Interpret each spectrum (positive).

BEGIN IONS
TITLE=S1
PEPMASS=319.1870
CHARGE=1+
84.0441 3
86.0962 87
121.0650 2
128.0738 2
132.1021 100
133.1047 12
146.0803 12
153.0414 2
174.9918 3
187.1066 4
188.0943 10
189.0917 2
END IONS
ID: Peaks explained: 146.0803 C6H12NO3+, 132.1021 C6H14NO2+, 86.0962 C5H12N+. C14H27N2O6+; most likely C14H26N2O6 as [M+H]+. No structure assigned. Class: Carboxylic acids and derivatives. Confidence 0.97. Eluted at 32 s.

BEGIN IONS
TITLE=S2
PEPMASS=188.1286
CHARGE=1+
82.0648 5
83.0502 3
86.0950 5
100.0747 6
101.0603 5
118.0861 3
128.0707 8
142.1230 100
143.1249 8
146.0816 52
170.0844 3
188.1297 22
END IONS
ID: Assigned ions: 146.0816 C6H12NO3+, 142.1230 C8H16NO+, 128.0707 C6H10NO2+, 101.0603 C5H9O2+, 82.0648 C5H8N+. C9H18NO3+; most likely C9H17NO3 as [M+H]+. No structure assigned. Confidence 0.97. Eluted at 37 s.

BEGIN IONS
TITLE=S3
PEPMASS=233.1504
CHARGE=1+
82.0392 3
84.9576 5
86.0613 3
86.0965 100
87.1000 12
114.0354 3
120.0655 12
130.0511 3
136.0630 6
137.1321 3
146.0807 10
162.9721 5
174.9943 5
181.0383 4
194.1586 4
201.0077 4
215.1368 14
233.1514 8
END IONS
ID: Fragment formulas: 146.0807 C6H12NO3+, 120.0655 C4H10NO3+, 86.0965 C5H12N+. C10H21N2O4+; most likely C10H20N2O4 as [M+H]+. No structure assigned. Class: Carboxylic acids and derivatives. Confidence 0.92. Eluted at 39 s.
Possible structures for C10H20N2O4 [M+H]+ (probability): Ile-Thr, CCC(C)C(N)C(=O)NC(C(=O)O)C(C)O: 0.11; CCC(C)C(N)C(=O)NC(CCO)C(=O)O (in silico): 0.04; something else: 0.85

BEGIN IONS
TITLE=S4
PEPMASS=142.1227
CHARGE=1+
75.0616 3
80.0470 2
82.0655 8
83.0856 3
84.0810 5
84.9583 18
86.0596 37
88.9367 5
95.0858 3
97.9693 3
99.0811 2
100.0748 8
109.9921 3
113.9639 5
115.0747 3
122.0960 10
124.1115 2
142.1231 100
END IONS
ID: Assigned ions: 100.0748 C5H10NO+, 86.0596 C4H8NO+. Composition C8H16NO+; not identified further. Confidence 0.91. Eluted at 42 s.

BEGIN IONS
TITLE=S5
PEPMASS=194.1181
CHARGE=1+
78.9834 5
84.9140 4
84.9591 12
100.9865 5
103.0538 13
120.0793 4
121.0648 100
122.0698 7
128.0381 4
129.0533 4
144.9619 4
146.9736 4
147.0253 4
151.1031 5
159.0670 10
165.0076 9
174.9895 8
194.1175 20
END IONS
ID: Assigned ions: 121.0648 C8H9O+, 103.0538 C8H7+. Composition C11H16NO2+; not identified further. Confidence 1.00. Eluted at 46 s.

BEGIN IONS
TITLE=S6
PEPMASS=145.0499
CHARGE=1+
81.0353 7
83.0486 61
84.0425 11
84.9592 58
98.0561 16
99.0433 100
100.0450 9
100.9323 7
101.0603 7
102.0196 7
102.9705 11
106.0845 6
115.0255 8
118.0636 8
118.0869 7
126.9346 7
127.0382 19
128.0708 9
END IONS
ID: Fragments: 127.0382 C6H7O3+, 99.0433 C5H7O2+, 83.0486 C5H7O+. Composition C6H9O4+; not identified further. Confidence 1.00. Eluted at 58 s.

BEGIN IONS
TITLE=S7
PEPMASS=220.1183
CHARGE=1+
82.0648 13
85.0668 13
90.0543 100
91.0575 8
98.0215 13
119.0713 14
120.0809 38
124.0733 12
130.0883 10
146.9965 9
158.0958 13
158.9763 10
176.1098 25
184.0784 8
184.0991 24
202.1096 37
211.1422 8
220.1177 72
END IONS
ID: Fragment formulas: 120.0809 C8H10N+, 119.0713 C5H11O3+, 90.0543 C3H8NO2+. Composition C9H18NO5+; not identified further. Confidence 1.00. Eluted at 145 s.
Possible structures for C9H17NO5 [M+H]+ (probability): pantothenic acid, CC(C)(CO)C(O)C(=O)NCCC(=O)O: 0.35; something else: 0.65

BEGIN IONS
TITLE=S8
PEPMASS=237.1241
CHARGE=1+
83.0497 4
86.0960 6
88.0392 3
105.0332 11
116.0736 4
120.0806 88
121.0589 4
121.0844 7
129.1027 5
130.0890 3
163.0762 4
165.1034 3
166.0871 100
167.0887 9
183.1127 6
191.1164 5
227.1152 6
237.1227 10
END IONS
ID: C12H17N2O3+; most likely C12H16N2O3 as [M+H]+. No structure assigned. Class: Carboxylic acids and derivatives. Confidence 0.94. Eluted at 149 s.
Possible structures for C12H16N2O3 [M+H]+ (probability): Ala-phe, CC(N)C(=O)NC(Cc1ccccc1)C(=O)O: 0.29; something else: 0.71

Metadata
Species: Homo sapiens
MS platform: maXis
This injection: material: stool; treatment: antibiotic use: <1 month; clinical group: rotavirus vaccine non-responder; extract: 90% ethanol; cesarean delivery: No
Project: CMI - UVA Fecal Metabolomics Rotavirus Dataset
